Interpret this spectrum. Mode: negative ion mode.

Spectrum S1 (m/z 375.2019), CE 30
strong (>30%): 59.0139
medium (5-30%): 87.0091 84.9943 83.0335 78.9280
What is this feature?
Composition C18H31O8-; not identified further. (p = 0.91). Observed at 1192 s.

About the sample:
Mass spectrometer: Thermo Orbitrap ID-X Tribrid
Run type: pooled QC
Method: negative mode lipidomics, C18
Sample: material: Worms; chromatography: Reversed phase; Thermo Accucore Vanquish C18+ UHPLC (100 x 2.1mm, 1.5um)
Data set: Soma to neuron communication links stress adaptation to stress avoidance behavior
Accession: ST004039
